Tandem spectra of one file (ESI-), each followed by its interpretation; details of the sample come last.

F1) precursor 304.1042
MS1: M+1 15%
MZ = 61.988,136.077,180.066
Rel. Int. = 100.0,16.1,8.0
assignment = -,C8H10NO-,C9H10NO3-
ID: Ion formula probably C12H18NO8-. (p = 0.53). Retention time: 8.0 min. Energy setting: 30.

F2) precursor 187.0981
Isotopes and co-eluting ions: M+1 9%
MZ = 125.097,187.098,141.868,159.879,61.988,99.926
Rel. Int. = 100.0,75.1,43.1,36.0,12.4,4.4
assignment = C8H13O- (loss of CH2O3),C9H15O4- precursor,-,-,-,-
ID: The ion is C9H15O4-. (p = 0.92). Retention time: 8.1 min. Energy setting: 30.

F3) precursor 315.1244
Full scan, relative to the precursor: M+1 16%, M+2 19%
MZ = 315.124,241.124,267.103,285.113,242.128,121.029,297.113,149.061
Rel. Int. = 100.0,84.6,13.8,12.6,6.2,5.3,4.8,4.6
assignment = C18H19O5- precursor,C16H17O2- (loss of C2H2O3),C17H15O3- (loss of CH4O2),C17H17O4- (loss of CH2O),-,C7H5O2-,C18H17O4- (loss of H2O),C9H9O2-
ID: Likely formula C18H20O5 ([M-H]-, ion C18H19O5-). (p = 0.99). Retention time: 8.0 min. Energy setting: 30.

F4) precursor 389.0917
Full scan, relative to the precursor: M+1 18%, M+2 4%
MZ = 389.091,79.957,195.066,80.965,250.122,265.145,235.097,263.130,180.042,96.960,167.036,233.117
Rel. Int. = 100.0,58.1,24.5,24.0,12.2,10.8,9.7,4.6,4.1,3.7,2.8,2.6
assignment = C16H21O9S- precursor,-,C10H11O4-,HO3S-,C14H18O4-•,C15H21O4-,C13H15O4-,C15H19O4-,-,HO4S-,C8H7O4-,C14H17O3-
ID: Ion formula probably C16H21O9S-. (p = 0.51). Retention time: 8.0 min. Energy setting: 30.

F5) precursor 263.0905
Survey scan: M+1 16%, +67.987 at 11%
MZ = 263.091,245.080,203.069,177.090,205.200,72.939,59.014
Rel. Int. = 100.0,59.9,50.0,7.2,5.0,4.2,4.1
assignment = C12H16NaO5- precursor,C12H14NaO4- (loss of H2O),C10H12NaO3- (loss of C2H4O2),C9H14NaO2- (loss of C3H2O3),-,-,C2H3O2-
ID: Likely formula C12H18O5 ([M+Na-2H]-, ion C12H16NaO5-). This ion alone may not settle the call. (p = 0.92). Retention time: 8.0 min. Energy setting: 30.

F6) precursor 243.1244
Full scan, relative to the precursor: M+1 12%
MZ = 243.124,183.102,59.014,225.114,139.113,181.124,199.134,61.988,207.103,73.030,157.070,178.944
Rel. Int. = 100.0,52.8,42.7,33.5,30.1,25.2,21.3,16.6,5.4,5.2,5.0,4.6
assignment = C12H19O5- precursor,C10H15O3- (loss of C2H4O2),C2H3O2-,C12H17O4- (loss of H2O),C9H15O-,C11H17O2- (loss of CH2O3),C11H19O3- (loss of CO2),-,C12H15O3- (loss of 2 H2O),C3H5O2-,-,-
ID: The ion is C12H19O5-. (p = 1.00). Retention time: 8.4 min. Energy setting: 30.

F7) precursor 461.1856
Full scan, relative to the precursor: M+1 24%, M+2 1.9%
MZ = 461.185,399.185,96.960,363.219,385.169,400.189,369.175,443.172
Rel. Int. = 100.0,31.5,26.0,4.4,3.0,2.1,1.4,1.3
assignment = C21H33O9S- precursor,C20H31O6S- (loss of CH2O3),HO4S-,C21H31O5- (loss of H2O4S),C19H29O6S- (loss of C2H4O3),-,C19H29O5S- (loss of C2H4O4),C21H31O8S- (loss of H2O)
ID: Likely formula C21H34O9S ([M-H]-, ion C21H33O9S-). Class: Steroids and steroid derivatives. (p = 0.94). Retention time: 8.3 min. Energy setting: 30.

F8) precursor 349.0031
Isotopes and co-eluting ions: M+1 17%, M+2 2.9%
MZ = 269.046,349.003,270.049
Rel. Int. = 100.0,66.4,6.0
assignment = C15H9O5- (loss of SO3),C15H9O8S- precursor,-
ID: Likely formula C15H10O8S ([M-H]-, ion C15H9O8S-). (p = 0.93). Retention time: 8.5 min. Energy setting: 30.

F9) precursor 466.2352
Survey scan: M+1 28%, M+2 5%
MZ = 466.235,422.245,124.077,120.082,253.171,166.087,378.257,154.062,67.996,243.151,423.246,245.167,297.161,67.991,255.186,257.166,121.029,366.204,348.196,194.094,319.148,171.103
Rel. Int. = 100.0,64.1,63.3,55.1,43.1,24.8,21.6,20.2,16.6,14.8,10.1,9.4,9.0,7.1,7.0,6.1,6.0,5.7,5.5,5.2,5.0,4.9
assignment = C26H32N3O5- precursor,C25H32N3O3- (loss of CO2),C7H10NO-,C8H10N-,C17H21N2-,C9H12NO2-,C24H32N3O- (loss of C2O4),C6H8N3O2-,-,C15H19N2O-,-,C15H21N2O-,C18H21N2O2-,C3O2-•,C17H23N2-,C16H21N2O-,C7H5O2-,C18H28N3O5-,C23H26NO2-,C9H12N3O2-,C25H19-,C9H15O3-
ID: Likely formula C26H33N3O5 ([M-H]-, ion C26H32N3O5-). (p = 0.95). Retention time: 8.6 min. Energy setting: 30.

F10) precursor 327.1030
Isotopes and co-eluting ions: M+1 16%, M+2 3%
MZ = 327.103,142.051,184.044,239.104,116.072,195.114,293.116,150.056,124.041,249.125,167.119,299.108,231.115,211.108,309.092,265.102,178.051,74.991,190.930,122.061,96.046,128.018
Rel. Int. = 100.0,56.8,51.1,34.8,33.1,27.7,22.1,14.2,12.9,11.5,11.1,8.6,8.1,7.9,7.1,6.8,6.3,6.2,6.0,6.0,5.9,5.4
assignment = C14H19N2O5S- precursor,C6H8NO3-,C8H10NO2S-,C11H15N2O4- (loss of C3H4OS),C5H10NO2-,C10H15N2O2-,C14H17N2O5- (loss of H2S),C8H8NO2-,C6H6NO2-,C13H17N2O3- (loss of CH2O2S),C9H15N2O-,C13H19N2O4S- (loss of CO),C13H15N2O2- (loss of CH4O3S),C10H15N2O3-,C14H17N2O4S- (loss of H2O),C13H17N2O2S- (loss of CH2O3),C9H8NO3-,C2H3OS-,-,C7H8NO-,C5H6NO-,C5H6NOS-
ID: Likely formula C14H20N2O5S ([M-H]-, ion C14H19N2O5S-). Class: Carboxylic acids and derivatives. (p = 0.98). Retention time: 7.7 min. Energy setting: 30.

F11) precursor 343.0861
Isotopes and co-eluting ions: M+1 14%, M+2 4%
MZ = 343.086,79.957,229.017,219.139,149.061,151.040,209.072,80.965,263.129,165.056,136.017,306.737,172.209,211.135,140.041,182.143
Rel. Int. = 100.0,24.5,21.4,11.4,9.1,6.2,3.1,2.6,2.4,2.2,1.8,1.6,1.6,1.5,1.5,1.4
assignment = C15H19O7S- precursor,-,C9H9O5S-,C14H19O2-,C9H9O2-,C8H7O3-,-,HO3S-,C15H19O4- (loss of SO3),C9H9O3-,-,-,-,C12H19O3-,-,-
ID: Likely formula C15H20O7S ([M-H]-, ion C15H19O7S-). (p = 0.81). Retention time: 8.6 min. Energy setting: 30.
Candidates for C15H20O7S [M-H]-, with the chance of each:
gamma-CEHC sulfate, Cc1c(OS(=O)(=O)O)cc2c(c1C)OC(C)(CCC(=O)O)CC2 0.50
other 0.50

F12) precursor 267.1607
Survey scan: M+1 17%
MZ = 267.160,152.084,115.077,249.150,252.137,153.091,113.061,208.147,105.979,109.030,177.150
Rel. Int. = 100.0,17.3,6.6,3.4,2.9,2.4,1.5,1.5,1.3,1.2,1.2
assignment = C15H23O4- precursor,C9H12O2-•,C6H11O2-,C15H21O3- (loss of H2O),C14H20O4-•,C9H13O2-,C6H9O2-,-,-,C6H5O2-,-
ID: Likely formula C15H24O4 ([M-H]-, ion C15H23O4-). Class: Prenol lipids. (p = 0.98). Retention time: 8.7 min. Energy setting: 30.
Candidates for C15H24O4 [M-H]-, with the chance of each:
CC1=CC(=O)CC(C)(C)C1(O)CCC(C)CC(=O)O 0.43
other 0.57

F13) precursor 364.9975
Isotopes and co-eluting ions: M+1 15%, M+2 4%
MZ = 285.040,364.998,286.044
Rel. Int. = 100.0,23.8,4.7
assignment = C15H9O6- (loss of SO3),C15H9O9S- precursor,-
ID: Likely formula C15H10O9S ([M-H]-, ion C15H9O9S-). (p = 0.99). Retention time: 8.9 min. Energy setting: 30.

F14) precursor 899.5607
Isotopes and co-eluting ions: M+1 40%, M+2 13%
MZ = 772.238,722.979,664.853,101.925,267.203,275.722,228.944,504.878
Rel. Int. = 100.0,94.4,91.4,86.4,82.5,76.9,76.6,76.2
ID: Unknown. Retention time: 8.2 min. Energy setting: 30.

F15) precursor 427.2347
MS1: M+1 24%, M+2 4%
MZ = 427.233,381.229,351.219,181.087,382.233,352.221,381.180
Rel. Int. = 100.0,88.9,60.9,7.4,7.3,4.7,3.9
assignment = C22H35O8- precursor,C21H33O6- (loss of CH2O2),C20H31O5- (loss of C2H4O3),C10H13O3-,-,-,-
ID: The ion is C22H35O8-. Class: Steroids and steroid derivatives. (p = 0.99). Retention time: 7.7 min. Energy setting: 30.

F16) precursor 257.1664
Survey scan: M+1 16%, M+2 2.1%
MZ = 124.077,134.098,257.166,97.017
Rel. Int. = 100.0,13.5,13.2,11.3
assignment = C7H10NO-,C9H12N-,C16H21N2O- precursor,-
ID: Ion formula probably C16H21N2O-. (p = 0.51). Retention time: 8.1 min. Energy setting: 30.

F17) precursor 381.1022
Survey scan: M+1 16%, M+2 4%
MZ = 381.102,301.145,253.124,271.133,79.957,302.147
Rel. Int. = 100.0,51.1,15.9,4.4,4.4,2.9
assignment = C18H21O7S- precursor,C18H21O4- (loss of SO3),C17H17O2-,C17H19O3-,-,-
ID: Likely formula C18H22O7S ([M-H]-, ion C18H21O7S-). (p = 0.99). Retention time: 7.9 min. Energy setting: 30.

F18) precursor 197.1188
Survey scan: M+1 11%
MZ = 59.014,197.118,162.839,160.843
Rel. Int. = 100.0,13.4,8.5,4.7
assignment = C2H3O2-,C11H17O3- precursor,-,-
ID: The ion is C11H17O3-. Possibly formed in the source. (p = 0.97). Retention time: 7.9 min. Energy setting: 30.

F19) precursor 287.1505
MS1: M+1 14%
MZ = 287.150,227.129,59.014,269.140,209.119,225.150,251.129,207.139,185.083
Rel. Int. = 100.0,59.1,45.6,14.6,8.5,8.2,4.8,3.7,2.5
assignment = C14H23O6- precursor,C12H19O4- (loss of C2H4O2),C2H3O2-,C14H21O5- (loss of H2O),C12H17O3- (loss of C2H6O3),C13H21O3- (loss of CH2O3),C14H19O4- (loss of 2 H2O),C13H19O2- (loss of CH4O4),C9H13O4-
ID: The ion is C14H23O6-. (p = 1.00). Retention time: 7.9 min. Energy setting: 30.

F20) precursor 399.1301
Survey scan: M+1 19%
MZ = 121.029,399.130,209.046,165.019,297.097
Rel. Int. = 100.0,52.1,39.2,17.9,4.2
assignment = C7H5O2-,C18H23O10- precursor,C10H9O5-,C8H5O4-,C14H17O7-
ID: Likely formula C18H24O10 ([M-H]-, ion C18H23O10-). (p = 0.96). Retention time: 8.6 min. Energy setting: 30.
Candidates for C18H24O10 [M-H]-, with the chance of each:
O=C(O)COCCOCCOCCOC(=O)c1ccc(C(=O)OCCO)cc1 (in silico) 0.17
other 0.83

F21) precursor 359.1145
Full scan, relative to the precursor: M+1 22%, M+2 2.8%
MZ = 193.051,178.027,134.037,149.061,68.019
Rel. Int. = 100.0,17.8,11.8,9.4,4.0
assignment = C10H9O4-,C9H6O4-•,C8H6O2-•,C9H9O2-,-
ID: Likely formula C19H20O7 ([M-H]-, ion C19H19O7-). (p = 0.93). Retention time: 8.2 min. Energy setting: 30.

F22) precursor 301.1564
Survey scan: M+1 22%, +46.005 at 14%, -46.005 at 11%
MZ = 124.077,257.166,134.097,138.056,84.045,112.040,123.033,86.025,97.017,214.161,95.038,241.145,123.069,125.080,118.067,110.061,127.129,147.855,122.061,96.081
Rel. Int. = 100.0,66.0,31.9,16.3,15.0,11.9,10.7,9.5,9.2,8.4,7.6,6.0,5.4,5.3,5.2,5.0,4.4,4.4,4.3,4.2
assignment = C7H10NO-,C16H21N2O- (loss of CO2),C9H12N-,C7H8NO2-,C4H6NO-,C5H6NO2-,C6H5NO2-•,C3H4NO2-,-,C15H20N- (loss of C2HNO3),-,-,-,-,C8H8N-,C6H8NO-,-,-,C7H8NO-,-
ID: The ion is C17H21N2O3-. (p = 0.98). Retention time: 8.2 min. Energy setting: 30.

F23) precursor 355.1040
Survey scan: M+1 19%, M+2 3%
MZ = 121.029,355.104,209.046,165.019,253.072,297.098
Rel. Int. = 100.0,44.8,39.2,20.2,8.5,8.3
assignment = C7H5O2-,C16H19O9- precursor,C10H9O5-,C8H5O4-,C12H13O6-,C14H17O7- (loss of C2H2O2)
ID: Likely formula C16H20O9 ([M-H]-, ion C16H19O9-). (p = 0.93). Retention time: 8.3 min. Energy setting: 30.
Candidates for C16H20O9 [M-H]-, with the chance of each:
O=C(O)COCCOCCOC(=O)c1ccc(C(=O)OCCO)cc1 (in silico) 0.14
other 0.86

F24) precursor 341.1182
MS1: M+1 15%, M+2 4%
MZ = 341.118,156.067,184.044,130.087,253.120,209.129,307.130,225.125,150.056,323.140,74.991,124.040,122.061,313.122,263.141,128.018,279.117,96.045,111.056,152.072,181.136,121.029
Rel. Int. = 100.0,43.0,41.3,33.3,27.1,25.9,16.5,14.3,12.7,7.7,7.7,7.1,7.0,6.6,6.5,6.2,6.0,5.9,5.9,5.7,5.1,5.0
assignment = C15H21N2O5S- precursor,C7H10NO3-,C8H10NO2S-,C6H12NO2-,C12H17N2O4- (loss of C3H4OS),C11H17N2O2-,C15H19N2O5- (loss of H2S),C11H17N2O3-,C8H8NO2-,-,C2H3OS-,C6H6NO2-,C7H8NO-,C14H21N2O4S- (loss of CO),C14H19N2O3- (loss of CH2O2S),C5H6NOS-,C14H19N2O2S- (loss of CH2O3),C5H6NO-,C5H7N2O-,C8H10NO2-,-,C7H5O2-
ID: Likely formula C15H22N2O5S ([M-H]-, ion C15H21N2O5S-). (p = 0.97). Retention time: 8.8 min. Energy setting: 30.

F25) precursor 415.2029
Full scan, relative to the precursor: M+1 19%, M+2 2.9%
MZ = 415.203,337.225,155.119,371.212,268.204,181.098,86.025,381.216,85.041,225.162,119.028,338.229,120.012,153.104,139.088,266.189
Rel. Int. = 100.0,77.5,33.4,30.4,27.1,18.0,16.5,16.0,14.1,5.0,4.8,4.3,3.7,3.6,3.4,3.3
assignment = C18H31N4O5S- precursor,C17H29N4O3- (loss of CH2O2S),C8H15N2O-,C17H31N4O3S- (loss of CO2),C14H26N3O2-,C9H13N2O2-,C3H4NO2-,C18H29N4O5- (loss of H2S),C3H5N2O-,C12H21N2O2-,C3H7N2OS-,-,C3H6NO2S-,C8H13N2O-,C7H11N2O-,-
ID: Likely formula C18H32N4O5S ([M-H]-, ion C18H31N4O5S-). Class: Polypeptides. (p = 0.94). Retention time: 7.6 min. Energy setting: 30.

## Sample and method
Mass spectrometer: Thermo Scientific Q Exactive Plus
Accession: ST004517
